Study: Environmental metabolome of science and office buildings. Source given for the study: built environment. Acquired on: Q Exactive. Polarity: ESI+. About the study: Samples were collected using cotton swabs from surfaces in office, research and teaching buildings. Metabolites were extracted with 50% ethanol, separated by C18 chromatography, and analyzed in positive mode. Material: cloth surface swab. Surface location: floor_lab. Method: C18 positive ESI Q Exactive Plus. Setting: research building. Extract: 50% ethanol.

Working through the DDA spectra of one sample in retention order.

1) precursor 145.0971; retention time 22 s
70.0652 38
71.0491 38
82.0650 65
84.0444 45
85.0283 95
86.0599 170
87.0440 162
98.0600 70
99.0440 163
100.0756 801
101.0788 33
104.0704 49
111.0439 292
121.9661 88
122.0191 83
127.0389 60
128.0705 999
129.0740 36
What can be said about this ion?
The ion is C6H13N2O2+. Class: Fatty Acyls.
Fragment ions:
82.0650: C5H8N+
84.0444: C4H6NO+
85.0283: C4H5O2+
86.0599: C4H8NO+
87.0440: C4H7O2+
98.0600: C5H8NO+
99.0440: C5H7O2+
100.0756: C5H10NO+
104.0704: C4H10NO2+
128.0705: C6H10NO2+

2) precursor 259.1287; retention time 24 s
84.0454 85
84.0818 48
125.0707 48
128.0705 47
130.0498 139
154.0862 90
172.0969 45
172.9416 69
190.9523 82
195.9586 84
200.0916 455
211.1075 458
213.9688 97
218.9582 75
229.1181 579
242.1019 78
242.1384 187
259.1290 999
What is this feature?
Best ion formula, uncertain: C11H19N2O5+.
Fragment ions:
125.0707: C6H9N2O+
128.0705: C6H10NO2+
130.0498: C5H8NO3+
154.0862: C8H12NO2+
172.0969: C8H14NO3+
200.0916: C9H14NO4+
211.1075: C10H15N2O3+
229.1181: C10H17N2O4+
242.1019: C11H16NO5+
259.1290: C11H19N2O5+ (precursor)

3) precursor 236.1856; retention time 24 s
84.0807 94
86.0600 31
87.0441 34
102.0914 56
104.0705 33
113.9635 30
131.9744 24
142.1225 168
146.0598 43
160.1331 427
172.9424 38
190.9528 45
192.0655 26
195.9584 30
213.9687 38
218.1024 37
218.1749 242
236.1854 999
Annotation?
Likely formula C11H25NO4 ([M+H]+, ion C11H26NO4+). Class: Organooxygen compounds.
Fragment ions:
84.0807: C5H10N+
86.0600: C4H8NO+
87.0441: C4H7O2+
102.0914: C5H12NO+
104.0705: C4H10NO2+
142.1225: C8H16NO+
160.1331: C8H18NO2+
218.1749: C11H24NO3+
236.1854: C11H26NO4+ (precursor)

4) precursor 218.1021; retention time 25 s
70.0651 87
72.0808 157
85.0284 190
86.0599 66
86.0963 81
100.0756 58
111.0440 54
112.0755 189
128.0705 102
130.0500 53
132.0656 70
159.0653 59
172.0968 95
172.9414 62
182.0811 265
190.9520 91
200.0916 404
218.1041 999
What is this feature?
Likely formula C9H15NO5 ([M+H]+, ion C9H16NO5+).
Fragment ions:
70.0651: C4H8N+
72.0808: C4H10N+
85.0284: C4H5O2+
86.0599: C4H8NO+
86.0963: C5H12N+
100.0756: C5H10NO+
111.0440: C6H7O2+
112.0755: C6H10NO+
128.0705: C6H10NO2+
130.0500: C5H8NO3+
132.0656: C5H10NO3+
159.0653: C7H11O4+
172.0968: C8H14NO3+
182.0811: C9H12NO3+
200.0916: C9H14NO4+
218.1041: C9H16NO5+ (precursor)

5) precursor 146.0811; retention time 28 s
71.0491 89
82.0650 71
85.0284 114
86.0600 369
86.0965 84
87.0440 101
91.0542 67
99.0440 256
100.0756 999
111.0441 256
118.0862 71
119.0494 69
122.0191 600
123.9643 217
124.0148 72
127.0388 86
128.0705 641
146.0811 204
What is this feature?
Likely formula C6H11NO3 ([M+H]+, ion C6H12NO3+).
Fragment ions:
71.0491: C4H7O+
82.0650: C5H8N+
85.0284: C4H5O2+
86.0600: C4H8NO+
87.0440: C4H7O2+
99.0440: C5H7O2+
100.0756: C5H10NO+
111.0441: C6H7O2+
118.0862: C5H12NO2+
128.0705: C6H10NO2+
146.0811: C6H12NO3+ (precursor)

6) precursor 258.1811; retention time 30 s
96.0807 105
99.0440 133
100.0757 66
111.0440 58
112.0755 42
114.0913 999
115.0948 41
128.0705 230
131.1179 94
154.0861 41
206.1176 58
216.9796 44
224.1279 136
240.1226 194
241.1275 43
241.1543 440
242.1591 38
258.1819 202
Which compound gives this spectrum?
Likely formula C12H23N3O3 ([M+H]+, ion C12H24N3O3+).
Fragment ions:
96.0807: C6H10N+
99.0440: C5H7O2+
100.0757: C5H10NO+
111.0440: C6H7O2+
112.0755: C6H10NO+
114.0913: C6H12NO+
128.0705: C6H10NO2+
131.1179: C6H15N2O+
154.0861: C8H12NO2+
241.1543: C12H21N2O3+
258.1819: C12H24N3O3+ (precursor)
Candidates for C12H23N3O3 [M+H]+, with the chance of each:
NC(=O)CCCCCNC(=O)CCCCC(N)=O (in silico) 0.18
other 0.82

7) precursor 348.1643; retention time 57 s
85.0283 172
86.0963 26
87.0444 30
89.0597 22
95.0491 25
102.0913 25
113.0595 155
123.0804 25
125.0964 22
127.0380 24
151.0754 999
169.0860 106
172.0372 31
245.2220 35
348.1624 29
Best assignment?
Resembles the [M+NH4]+ spectrum of 3-[4-[(2S,3R,4S,5S,6R)-3,4,5-trihydroxy-6-(hydroxymethyl)oxan-2-yl]oxyphenyl]prop-2-enoic acid (O=C(O)C=Cc1ccc(OC2OC(CO)C(O)C(O)C2O)cc1, m/z 344.1340); the precursor differs by +H4. (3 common, 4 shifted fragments) That gives C15H22O8 ([M+NH4]+). Likely change: four more hydrogens. Treat the relationship as a lead only.
Fragment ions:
85.0283: C4H5O2+
87.0444: C4H7O2+
89.0597: C4H9O2+
113.0595: C6H9O2+
123.0804: C8H11O+
127.0380: C6H7O3+
151.0754: C9H11O2+
169.0860: C9H13O3+
348.1624: C15H26NO8+ (precursor)

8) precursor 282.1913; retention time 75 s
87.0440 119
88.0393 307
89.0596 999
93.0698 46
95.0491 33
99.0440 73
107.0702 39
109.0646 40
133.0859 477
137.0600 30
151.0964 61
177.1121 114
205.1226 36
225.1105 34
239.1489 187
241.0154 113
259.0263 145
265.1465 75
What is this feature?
The ion is C12H28NO6+.
Fragment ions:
87.0440: C4H7O2+
89.0596: C4H9O2+
93.0698: C7H9+
99.0440: C5H7O2+
133.0859: C6H13O3+
151.0964: C6H15O4+
177.1121: C8H17O4+
239.1489: C10H23O6+

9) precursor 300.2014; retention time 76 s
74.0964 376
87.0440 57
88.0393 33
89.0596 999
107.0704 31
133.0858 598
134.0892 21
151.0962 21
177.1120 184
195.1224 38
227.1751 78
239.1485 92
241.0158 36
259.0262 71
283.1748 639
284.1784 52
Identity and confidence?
The ion is C12H30NO7+. Class: Organooxygen compounds.
Fragment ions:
87.0440: C4H7O2+
89.0596: C4H9O2+
133.0858: C6H13O3+
239.1485: C10H23O6+
283.1748: C12H27O7+

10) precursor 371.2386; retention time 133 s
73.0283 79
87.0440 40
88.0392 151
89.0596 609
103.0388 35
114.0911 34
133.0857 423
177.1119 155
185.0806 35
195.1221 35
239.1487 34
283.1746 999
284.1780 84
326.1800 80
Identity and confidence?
Likely formula C15H31NO8 ([M+NH4]+, ion C15H35N2O8+).
Fragment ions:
73.0283: C3H5O2+
88.0392: C3H6NO2+
89.0596: C4H9O2+
133.0857: C6H13O3+
177.1119: C8H17O4+
283.1746: C12H27O7+
326.1800: C13H28NO8+
Candidates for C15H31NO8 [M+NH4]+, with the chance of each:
CC(N)C(=O)OCCOCCOCCOCCOCCOCCO (in silico) 0.07
CCNC(=O)OCCOCCOCCOCCOCCOCCO (in silico) 0.06
other 0.87

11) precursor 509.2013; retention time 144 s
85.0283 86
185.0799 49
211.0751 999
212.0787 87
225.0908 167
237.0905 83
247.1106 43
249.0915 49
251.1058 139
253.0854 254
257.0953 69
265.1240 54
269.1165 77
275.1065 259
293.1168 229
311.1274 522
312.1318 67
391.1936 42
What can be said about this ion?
Likely formula C25H32O11 ([M+H]+, ion C25H33O11+).
Fragment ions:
85.0283: C4H5O2+
185.0799: C9H13O4+
211.0751: C14H11O2+
225.0908: C15H13O2+
237.0905: C16H13O2+
247.1106: C18H15O+
249.0915: C17H13O2+
251.1058: C17H15O2+
253.0854: C16H13O3+
257.0953: C19H13O+
269.1165: C17H17O3+
275.1065: C19H15O2+
311.1274: C19H19O4+

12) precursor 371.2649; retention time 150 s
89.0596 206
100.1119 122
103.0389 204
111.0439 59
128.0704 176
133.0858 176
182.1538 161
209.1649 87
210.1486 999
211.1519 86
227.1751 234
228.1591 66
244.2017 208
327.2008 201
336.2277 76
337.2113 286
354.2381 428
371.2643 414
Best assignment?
Likely formula C18H34N4O4 ([M+H]+, ion C18H35N4O4+).
Fragment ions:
100.1119: C6H14N+
103.0389: C4H7O3+
111.0439: C6H7O2+
128.0704: C6H10NO2+
182.1538: C11H20NO+
209.1649: C12H21N2O+
210.1486: C12H20NO2+
227.1751: C12H23N2O2+
228.1591: C12H22NO3+
244.2017: C12H26N3O2+
336.2277: C18H30N3O3+
354.2381: C18H32N3O4+
371.2643: C18H35N4O4+ (precursor)
Candidates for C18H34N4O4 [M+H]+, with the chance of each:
N'-[6-[(6-amino-6-oxohexanoyl)amino]hexyl]hexanediamide, NC(=O)CCCCC(=O)NCCCCCCNC(=O)CCCCC(N)=O 0.49
other 0.51
